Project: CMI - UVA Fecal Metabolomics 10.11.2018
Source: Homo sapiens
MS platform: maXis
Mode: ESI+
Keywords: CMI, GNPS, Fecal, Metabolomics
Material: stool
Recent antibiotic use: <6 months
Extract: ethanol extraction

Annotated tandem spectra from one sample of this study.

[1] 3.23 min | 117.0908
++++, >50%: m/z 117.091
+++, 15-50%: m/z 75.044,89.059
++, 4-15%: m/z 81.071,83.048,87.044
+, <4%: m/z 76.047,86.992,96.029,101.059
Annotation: Likely formula C6H12O2 ([M+H]+, ion C6H13O2+). Estimated probability 0.98.
Peaks: 75.044 C3H7O2+ (C3H6 lost) | 83.048 C5H7O+ (CH6O lost) | 87.044 C4H7O2+ (C2H6 lost) | 89.059 C4H9O2+ (C2H4 lost) | 101.059 C5H9O2+ (CH4 lost) | 117.091 C6H13O2+ precursor
Possible structures for C6H12O2 [M+H]+ (probability): hexanoate, CCCCCC(=O)O: 37% | 4-Methylvaleric acid, CC(C)CCC(=O)O: 7% | 2-Methylvaleric Acid, CCCC(C)C(=O)O: 4% | 2,2-dimethylbutyric acid, CCC(C)(C)C(=O)O: 3% | 2-ethylbutyric acid, CCC(CC)C(=O)O: 3% | not listed: 46%

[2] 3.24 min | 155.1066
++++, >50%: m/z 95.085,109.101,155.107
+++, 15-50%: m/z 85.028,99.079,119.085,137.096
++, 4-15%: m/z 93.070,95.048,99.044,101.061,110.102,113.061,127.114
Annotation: Ion formula C9H15O2+; adduct and structure open. Class: Lactones. Estimated probability 1.00.
Peaks: 85.028 C4H5O2+ (C5H10 lost) | 93.070 C7H9+ (C2H6O2 lost) | 95.048 C6H7O+ (C3H8O lost) | 95.085 C7H11+ (C2H4O2 lost) | 99.044 C5H7O2+ (C4H8 lost) | 99.079 C6H11O+ (C3H4O lost) | 101.061 C5H9O2+ (C4H6 lost) | 109.101 C8H13+ (CH2O2 lost) | 119.085 C9H11+ (2 H2O lost) | 137.096 C9H13O+ (H2O lost) | 155.107 C9H15O2+ precursor

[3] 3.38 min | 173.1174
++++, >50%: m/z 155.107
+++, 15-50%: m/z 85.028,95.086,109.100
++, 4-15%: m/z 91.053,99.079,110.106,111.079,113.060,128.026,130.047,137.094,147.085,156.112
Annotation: Likely formula C9H16O3 ([M+H]+, ion C9H17O3+). Estimated probability 0.92.
Peaks: 85.028 C4H5O2+ (C5H12O lost) | 91.053 C7H7+ (C2H10O3 lost) | 95.086 C7H11+ (C2H6O3 lost) | 99.079 C6H11O+ (C3H6O2 lost) | 109.100 C8H13+ (CH2O2 + H2O lost) | 111.079 C7H11O+ (C2H6O2 lost) | 113.060 C6H9O2+ (C3H8O lost) | 155.107 C9H15O2+ (H2O lost)
Possible structures for C9H16O3 [M+H]+ (probability): 4-oxononanoic acid, CCCCCC(=O)CCC(=O)O: 19% | 6-(2-hydroxybutyl)oxan-2-one, CCC(O)CC1CCCC(=O)O1: 6% | not listed: 75%

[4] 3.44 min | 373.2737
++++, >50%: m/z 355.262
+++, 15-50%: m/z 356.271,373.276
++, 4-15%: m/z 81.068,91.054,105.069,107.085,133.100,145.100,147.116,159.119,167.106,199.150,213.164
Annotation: Ion formula C24H37O3+; adduct and structure open. Class: Steroids and steroid derivatives. Estimated probability 1.00.
Peaks: 91.054 C7H7+ | 105.069 C8H9+ | 107.085 C8H11+ | 133.100 C10H13+ | 145.100 C11H13+ | 147.116 C11H15+ | 167.106 C10H15O2+ | 213.164 C16H21+ | 355.262 C24H35O2+ (H2O lost) | 356.271 C24H36O2+• | 373.276 C24H37O3+ precursor

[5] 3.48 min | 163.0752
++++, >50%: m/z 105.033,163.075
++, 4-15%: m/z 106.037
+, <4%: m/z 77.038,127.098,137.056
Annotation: Ion formula C10H11O2+; adduct and structure open. Possibly formed in the source. Estimated probability 1.00.
Peaks: 105.033 C7H5O+ (C3H6O lost) | 163.075 C10H11O2+ precursor

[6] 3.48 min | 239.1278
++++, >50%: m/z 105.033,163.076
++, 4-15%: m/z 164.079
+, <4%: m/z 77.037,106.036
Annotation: Likely formula C13H18O4 ([M+H]+, ion C13H19O4+). Class: Benzene and substituted derivatives. Estimated probability 1.00.
Peaks: 105.033 C7H5O+ | 163.076 C10H11O2+ (C3H8O2 lost)
Possible structures for C13H18O4 [M+H]+ (probability): 1-(2-hydroxypropoxy)propan-2-yl benzoate, CC(O)COCC(C)OC(=O)c1ccccc1: 30% | 3-(3-hydroxypropoxy)propyl benzoate, O=C(OCCCOCCCO)c1ccccc1: 12% | 2-(2-hydroxypropoxy)propyl benzoate, CC(O)COC(C)COC(=O)c1ccccc1: 6% | 1-(1-hydroxypropan-2-yloxy)propan-2-yl benzoate, CC(CO)OCC(C)OC(=O)c1ccccc1: 6% | 2-(1-hydroxypropan-2-yloxy)propyl benzoate, CC(CO)OC(C)COC(=O)c1ccccc1: 3% | not listed: 43%

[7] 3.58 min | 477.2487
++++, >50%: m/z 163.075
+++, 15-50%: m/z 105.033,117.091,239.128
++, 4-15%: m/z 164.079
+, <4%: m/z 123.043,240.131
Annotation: Ion formula C26H37O8+; adduct and structure open. Class: Benzene and substituted derivatives. Estimated probability 0.99.
Peaks: 105.033 C7H5O+ | 117.091 C6H13O2+ | 163.075 C10H11O2+ | 239.128 C13H19O4+
Possible structures for C13H18O4 [2M+H]+ (probability): 1-(2-hydroxypropoxy)propan-2-yl benzoate, CC(O)COCC(C)OC(=O)c1ccccc1: 30% | 3-(3-hydroxypropoxy)propyl benzoate, O=C(OCCCOCCCO)c1ccccc1: 12% | 1-(1-hydroxypropan-2-yloxy)propan-2-yl benzoate, CC(CO)OCC(C)OC(=O)c1ccccc1: 8% | 2-(2-hydroxypropoxy)propyl benzoate, CC(O)COC(C)COC(=O)c1ccccc1: 7% | not listed: 43%

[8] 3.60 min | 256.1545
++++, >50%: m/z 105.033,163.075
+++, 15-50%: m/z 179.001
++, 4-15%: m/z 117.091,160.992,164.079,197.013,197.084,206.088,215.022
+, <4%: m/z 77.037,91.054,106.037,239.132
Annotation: Likely formula C13H18O4 ([M+NH4]+, ion C13H22NO4+). Class: Benzene and substituted derivatives. Estimated probability 0.98.
Peaks: 105.033 C7H5O+ | 117.091 C6H13O2+ | 163.075 C10H11O2+ (C3H11NO2 lost)
Possible structures for C13H18O4 [M+NH4]+ (probability): 1-(2-hydroxypropoxy)propan-2-yl benzoate, CC(O)COCC(C)OC(=O)c1ccccc1: 28% | 1-(1-hydroxypropan-2-yloxy)propan-2-yl benzoate, CC(CO)OCC(C)OC(=O)c1ccccc1: 9% | 2-(2-hydroxypropoxy)propyl benzoate, CC(O)COC(C)COC(=O)c1ccccc1: 7% | 2-(1-hydroxypropan-2-yloxy)propyl benzoate, CC(CO)OC(C)COC(=O)c1ccccc1: 3% | not listed: 53%

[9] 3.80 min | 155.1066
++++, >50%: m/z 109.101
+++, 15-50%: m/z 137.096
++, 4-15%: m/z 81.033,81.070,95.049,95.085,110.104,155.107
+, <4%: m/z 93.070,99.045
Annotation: Ion formula C9H15O2+; adduct and structure open. Estimated probability 1.00.
Peaks: 81.033 C5H5O+ (C4H10O lost) | 81.070 C6H9+ (C3H6O2 lost) | 95.049 C6H7O+ (C3H8O lost) | 95.085 C7H11+ (C2H4O2 lost) | 109.101 C8H13+ (CH2O2 lost) | 137.096 C9H13O+ (H2O lost) | 155.107 C9H15O2+ precursor

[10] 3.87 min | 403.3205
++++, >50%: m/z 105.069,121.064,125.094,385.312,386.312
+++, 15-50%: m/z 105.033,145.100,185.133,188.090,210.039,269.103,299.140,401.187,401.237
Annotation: No confident match or formula.

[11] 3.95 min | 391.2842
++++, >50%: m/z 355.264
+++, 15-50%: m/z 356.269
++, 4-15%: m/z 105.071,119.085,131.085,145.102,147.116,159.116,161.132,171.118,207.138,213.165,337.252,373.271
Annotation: Ion formula C24H39O4+; adduct and structure open. Class: Steroids and steroid derivatives. Estimated probability 1.00.
Peaks: 105.071 C8H9+ | 119.085 C9H11+ | 131.085 C10H11+ | 145.102 C11H13+ | 147.116 C11H15+ | 159.116 C12H15+ | 161.132 C12H17+ | 207.138 C13H19O2+ | 213.165 C16H21+ | 337.252 C24H33O+ (3 H2O lost) | 355.264 C24H35O2+ (2 H2O lost) | 373.271 C24H37O3+ (H2O lost)

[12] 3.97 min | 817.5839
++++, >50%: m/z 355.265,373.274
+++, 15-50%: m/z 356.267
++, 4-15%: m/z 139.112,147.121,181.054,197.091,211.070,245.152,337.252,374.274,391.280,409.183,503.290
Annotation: Ion formula C48H81O10+; adduct and structure open. Estimated probability 0.98.
Peaks: 139.112 C9H15O+ | 245.152 C16H21O2+ | 337.252 C24H33O+ | 355.265 C24H35O2+ | 373.274 C24H37O3+ | 409.183 C21H29O8+

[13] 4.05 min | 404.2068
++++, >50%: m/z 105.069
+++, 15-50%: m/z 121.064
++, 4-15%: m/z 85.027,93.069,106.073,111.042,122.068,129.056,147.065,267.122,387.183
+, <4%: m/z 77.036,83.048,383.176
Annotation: Likely formula C22H26O6 ([M+NH4]+, ion C22H30NO6+). Estimated probability 0.93.
Peaks: 93.069 C7H9+ | 105.069 C8H9+ | 121.064 C8H9O+ | 147.065 C6H11O4+ | 267.122 C14H19O5+
Possible structures for C22H26O6 [M+NH4]+ (probability): Cc1ccc(C2OC3COC(c4ccc(C)cc4)OC3C(C(O)CO)O2)cc1: 47% | Cc1ccc(C2OCC(C(O)C(O)C3COC(c4ccc(C)cc4)O3)O2)cc1: 9% | Cc1ccccc1C1OC2COC(c3ccccc3C)OC2C(C(O)CO)O1: 4% | Cc1ccc(C2OCC(C3OC(c4ccc(C)cc4)OC3C(O)CO)O2)cc1: 3% | not listed: 37%

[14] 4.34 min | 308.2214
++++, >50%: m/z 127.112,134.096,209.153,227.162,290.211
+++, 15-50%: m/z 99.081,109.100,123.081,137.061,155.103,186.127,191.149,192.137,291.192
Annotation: Best ion formula, uncertain: C18H30NO3+. Estimated probability 0.58.
Peaks: 99.081 C6H11O+ | 109.100 C8H13+ | 123.081 C8H11O+ | 127.112 C8H15O+ | 134.096 C9H12N+ | 137.061 C8H9O2+ | 192.137 C12H18NO+ | 209.153 C13H21O2+ (C5H9NO lost) | 227.162 C13H23O3+ (C5H7N lost) | 290.211 C18H28NO2+ (H2O lost)

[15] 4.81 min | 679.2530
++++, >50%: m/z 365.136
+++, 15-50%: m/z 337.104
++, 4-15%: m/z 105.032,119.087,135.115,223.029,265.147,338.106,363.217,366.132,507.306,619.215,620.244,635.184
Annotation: Not annotated.

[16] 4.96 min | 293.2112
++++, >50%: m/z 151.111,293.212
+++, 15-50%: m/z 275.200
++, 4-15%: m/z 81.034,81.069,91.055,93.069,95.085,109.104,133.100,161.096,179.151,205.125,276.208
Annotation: Ion formula C18H29O3+; adduct and structure open. Estimated probability 0.99.
Peaks: 81.034 C5H5O+ | 81.069 C6H9+ | 91.055 C7H7+ | 93.069 C7H9+ | 95.085 C7H11+ | 133.100 C10H13+ | 151.111 C10H15O+ | 161.096 C11H13O+ | 275.200 C18H27O2+ (H2O lost) | 293.212 C18H29O3+ precursor

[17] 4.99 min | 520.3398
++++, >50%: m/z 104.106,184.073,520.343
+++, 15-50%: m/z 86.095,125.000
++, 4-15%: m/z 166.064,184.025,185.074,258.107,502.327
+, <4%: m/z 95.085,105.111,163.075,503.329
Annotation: lysophosphatidylcholine; LPC 18:2; C26H50NO7P; [M+H]+.
Peaks: 86.095 C5H12N+ | 104.106 C5H14NO+ | 125.000 C2H6O4P+ | 166.064 C12H8N+ | 184.073 C5H15NO4P+ | 502.327 C26H49NO6P+ (H2O lost) | 520.343 C26H51NO7P+ precursor

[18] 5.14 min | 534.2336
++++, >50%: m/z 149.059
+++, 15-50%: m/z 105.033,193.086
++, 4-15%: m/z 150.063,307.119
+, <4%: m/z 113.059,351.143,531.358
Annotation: Likely formula C27H32O10 ([M+NH4]+, ion C27H36NO10+). Class: Benzene and substituted derivatives. Estimated probability 0.92.
Peaks: 105.033 C7H5O+ | 149.059 C9H9O2+ | 193.086 C11H13O3+
Possible structures for C27H32O10 [M+NH4]+ (probability): O=C(CCCC(=O)OCCOCCOC(=O)c1ccccc1)OCCOCCOC(=O)c1ccccc1 (in silico): 17% | CC(CC(=O)OCCOCCOC(=O)c1ccccc1)C(=O)OCCOCCOC(=O)c1ccccc1 (in silico): 3% | not listed: 80%

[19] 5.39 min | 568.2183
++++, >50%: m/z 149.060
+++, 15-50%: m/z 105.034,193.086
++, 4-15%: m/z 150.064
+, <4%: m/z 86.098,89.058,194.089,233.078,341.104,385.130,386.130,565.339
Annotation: Likely formula C30H30O10 ([M+NH4]+, ion C30H34NO10+). Estimated probability 0.97.
Peaks: 105.034 C7H5O+ | 149.060 C9H9O2+ | 193.086 C11H13O3+
Possible structures for C30H30O10 [M+NH4]+ (probability): O=C(OCCOCCOC(=O)c1ccccc1C(=O)OCCOCCOC(=O)c1ccccc1)c1ccccc1 (in silico): 19% | not listed: 81%

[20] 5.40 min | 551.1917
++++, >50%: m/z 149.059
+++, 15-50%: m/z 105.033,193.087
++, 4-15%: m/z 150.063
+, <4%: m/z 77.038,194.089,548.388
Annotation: Ion formula C30H31O10+; adduct and structure open. Estimated probability 0.99.
Peaks: 105.033 C7H5O+ | 149.059 C9H9O2+

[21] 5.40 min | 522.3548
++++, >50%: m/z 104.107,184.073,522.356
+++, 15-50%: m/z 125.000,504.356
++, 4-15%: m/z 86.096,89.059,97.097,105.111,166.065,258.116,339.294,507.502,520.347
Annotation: lysophosphatidylcholine; LPC 18:1; C26H52NO7P; [M+H]+. The chain is known only by its carbons and double bonds.
Peaks: 86.096 C5H12N+ | 104.107 C5H14NO+ | 125.000 C2H6O4P+ | 166.065 C12H8N+ | 184.073 C5H15NO4P+ | 522.356 C26H53NO7P+ precursor

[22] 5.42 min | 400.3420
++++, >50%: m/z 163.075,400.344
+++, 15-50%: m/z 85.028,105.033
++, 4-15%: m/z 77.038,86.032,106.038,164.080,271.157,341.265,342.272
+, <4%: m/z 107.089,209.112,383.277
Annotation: acylcarnitine; CAR 16:0; C23H45NO4; [M+H]+. Branching and the place of the chain on the backbone are not determined.
Peaks: 77.038 C6H5+ | 85.028 C4H5O2+ | 105.033 C7H5O+ | 163.075 C10H11O2+ | 400.344 C23H46NO4+ precursor

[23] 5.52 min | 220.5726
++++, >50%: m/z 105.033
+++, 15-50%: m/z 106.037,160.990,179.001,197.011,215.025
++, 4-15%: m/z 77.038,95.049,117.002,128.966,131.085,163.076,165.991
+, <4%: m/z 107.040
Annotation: Not annotated.

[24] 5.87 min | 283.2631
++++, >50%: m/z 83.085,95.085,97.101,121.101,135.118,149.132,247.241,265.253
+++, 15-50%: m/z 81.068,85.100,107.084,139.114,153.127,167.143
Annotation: Ion formula C18H35O2+; adduct and structure open. Estimated probability 1.00.
Peaks: 83.085 C6H11+ | 85.100 C6H13+ | 95.085 C7H11+ | 97.101 C7H13+ | 121.101 C9H13+ | 135.118 C10H15+ | 149.132 C11H17+ | 153.127 C10H17O+ | 167.143 C11H19O+ | 247.241 C18H31+ (2 H2O lost) | 265.253 C18H33O+ (H2O lost)

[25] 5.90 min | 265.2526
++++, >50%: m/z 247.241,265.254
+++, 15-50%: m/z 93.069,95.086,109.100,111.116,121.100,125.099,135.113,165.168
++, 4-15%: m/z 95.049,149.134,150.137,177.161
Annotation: Ion formula C18H33O+; adduct and structure open. Estimated probability 1.00.
Peaks: 93.069 C7H9+ | 95.049 C6H7O+ | 95.086 C7H11+ | 109.100 C8H13+ | 111.116 C8H15+ | 121.100 C9H13+ | 247.241 C18H31+ (H2O lost) | 265.254 C18H33O+ precursor

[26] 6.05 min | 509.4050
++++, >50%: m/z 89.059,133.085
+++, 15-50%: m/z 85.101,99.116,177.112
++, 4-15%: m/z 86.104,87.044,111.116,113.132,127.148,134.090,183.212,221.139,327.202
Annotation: Likely formula C27H56O8 ([M+H]+, ion C27H57O8+). Estimated probability 0.98.
Peaks: 85.101 C6H13+ | 87.044 C4H7O2+ | 99.116 C7H15+ | 111.116 C8H15+ | 113.132 C8H17+ | 127.148 C9H19+ | 327.202 C14H31O8+
Possible structures for C27H56O8 [M+H]+ (probability): CCCCCCCCCCCCCOCCOCCOCCOCCOCCOCCOCCO: 13% | CC(C)CCCCCCCCCCOCCOCCOCCOCCOCCOCCOCCO: 9% | not listed: 78%

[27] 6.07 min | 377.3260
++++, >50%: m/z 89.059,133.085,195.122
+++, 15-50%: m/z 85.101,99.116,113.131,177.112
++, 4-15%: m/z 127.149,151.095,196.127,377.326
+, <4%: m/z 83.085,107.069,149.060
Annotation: Likely formula C21H44O5 ([M+H]+, ion C21H45O5+). Class: Organooxygen compounds. Estimated probability 0.99.
Peaks: 85.101 C6H13+ | 99.116 C7H15+ | 113.131 C8H17+ | 127.149 C9H19+ | 151.095 C6H15O4+ | 195.122 C8H19O5+ | 377.326 C21H45O5+ precursor
Possible structures for C21H44O5 [M+H]+ (probability): 2-[2-[2-(2-tridecoxyethoxy)ethoxy]ethoxy]ethanol, CCCCCCCCCCCCCOCCOCCOCCOCCO: 43% | 2-[2-[2-[2-(11-methyldodecoxy)ethoxy]ethoxy]ethoxy]ethanol, CC(C)CCCCCCCCCCOCCOCCOCCOCCO: 5% | not listed: 52%

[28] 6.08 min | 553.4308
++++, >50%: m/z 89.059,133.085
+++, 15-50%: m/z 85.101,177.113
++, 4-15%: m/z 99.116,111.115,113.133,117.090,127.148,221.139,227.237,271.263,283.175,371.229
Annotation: Likely formula C29H60O9 ([M+H]+, ion C29H61O9+). Class: Organooxygen compounds. Estimated probability 0.95.
Peaks: 85.101 C6H13+ | 89.059 C4H9O2+ | 99.116 C7H15+ | 113.133 C8H17+ | 117.090 C6H13O2+ | 127.148 C9H19+ | 133.085 C6H13O3+ | 177.113 C8H17O4+ | 221.139 C10H21O5+ | 227.237 C15H31O+ | 271.263 C17H35O2+ | 283.175 C12H27O7+ | 371.229 C16H35O9+
Possible structures for C29H60O9 [M+H]+ (probability): CCCCCCCCCCCCCOCCOCCOCCOCCOCCOCCOCCOCCO: 36% | CC(C)CCCCCCCCCCOCCOCCOCCOCCOCCOCCOCCOCCO: 5% | not listed: 59%

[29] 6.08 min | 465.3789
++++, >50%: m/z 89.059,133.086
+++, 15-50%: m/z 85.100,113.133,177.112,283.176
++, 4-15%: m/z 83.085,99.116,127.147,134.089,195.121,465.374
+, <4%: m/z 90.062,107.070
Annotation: Likely formula C25H52O7 ([M+H]+, ion C25H53O7+). Class: Organooxygen compounds. Estimated probability 0.98.
Peaks: 83.085 C6H11+ | 85.100 C6H13+ | 99.116 C7H15+ | 113.133 C8H17+ | 127.147 C9H19+ | 195.121 C8H19O5+ | 283.176 C12H27O7+ | 465.374 C25H53O7+ precursor
Possible structures for C25H52O7 [M+H]+ (probability): CCCCCCCCCCCCCOCCOCCOCCOCCOCCOCCO: 30% | CC(C)CCCCCCCCCCOCCOCCOCCOCCOCCOCCO: 5% | not listed: 65%

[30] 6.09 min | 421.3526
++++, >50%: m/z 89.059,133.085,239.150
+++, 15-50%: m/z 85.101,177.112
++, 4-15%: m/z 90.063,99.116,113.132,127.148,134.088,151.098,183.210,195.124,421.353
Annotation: Level 3: related to the [M+H]+ ion of Laureth-5, CCCCCCCCCCCCOCCOCCOCCOCCOCCO, with +CH2 (+14.0157 Da). That gives C23H48O6 ([M+H]+). Reads as one more CH2 (methylated form or homolog). The link is tentative.
Peaks: 85.101 C6H13+ | 99.116 C7H15+ | 113.132 C8H17+ | 127.148 C9H19+ | 183.210 C13H27+ | 195.124 C8H19O5+ | 239.150 C10H23O6+ | 421.353 C23H49O6+ precursor

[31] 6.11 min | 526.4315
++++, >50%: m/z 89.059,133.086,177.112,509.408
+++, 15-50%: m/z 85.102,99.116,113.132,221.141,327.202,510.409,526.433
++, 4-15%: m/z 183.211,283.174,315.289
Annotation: Ion formula C27H60NO8+; adduct and structure open. Class: Organooxygen compounds. Estimated probability 0.92.
Peaks: 85.102 C6H13+ | 99.116 C7H15+ | 113.132 C8H17+ | 183.211 C13H27+ | 283.174 C12H27O7+ | 327.202 C14H31O8+ | 526.433 C27H60NO8+ precursor

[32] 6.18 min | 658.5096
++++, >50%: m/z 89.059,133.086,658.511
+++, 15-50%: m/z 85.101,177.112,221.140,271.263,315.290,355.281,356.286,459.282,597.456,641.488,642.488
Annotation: Ion formula C33H72NO11+; adduct and structure open. Class: Organooxygen compounds. Estimated probability 0.99.
Peaks: 85.101 C6H13+ | 89.059 C4H9O2+ | 133.086 C6H13O3+ | 177.112 C8H17O4+ | 221.140 C13H19NO2+• | 271.263 C17H35O2+ | 315.290 C19H39O3+ | 355.281 C21H39O4+ | 459.282 C20H43O11+ | 597.456 C31H65O10+ (C2H7NO lost) | 658.511 C33H72NO11+ precursor

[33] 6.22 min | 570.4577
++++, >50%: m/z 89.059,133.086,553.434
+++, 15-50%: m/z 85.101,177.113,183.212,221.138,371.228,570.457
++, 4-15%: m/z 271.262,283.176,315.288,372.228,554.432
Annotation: Likely formula C29H60O9 ([M+NH4]+, ion C29H64NO9+). Class: Organooxygen compounds. Estimated probability 0.94.
Peaks: 85.101 C6H13+ | 89.059 C4H9O2+ | 133.086 C6H13O3+ | 177.113 C8H17O4+ | 221.138 C10H21O5+ | 271.262 C17H35O2+ | 283.176 C12H27O7+ | 371.228 C16H35O9+ | 570.457 C29H64NO9+ precursor
Possible structures for C29H60O9 [M+NH4]+ (probability): CCCCCCCCCCCCCOCCOCCOCCOCCOCCOCCOCCOCCO: 33% | CC(C)CCCCCCCCCCOCCOCCOCCOCCOCCOCCOCCOCCO: 7% | not listed: 60%
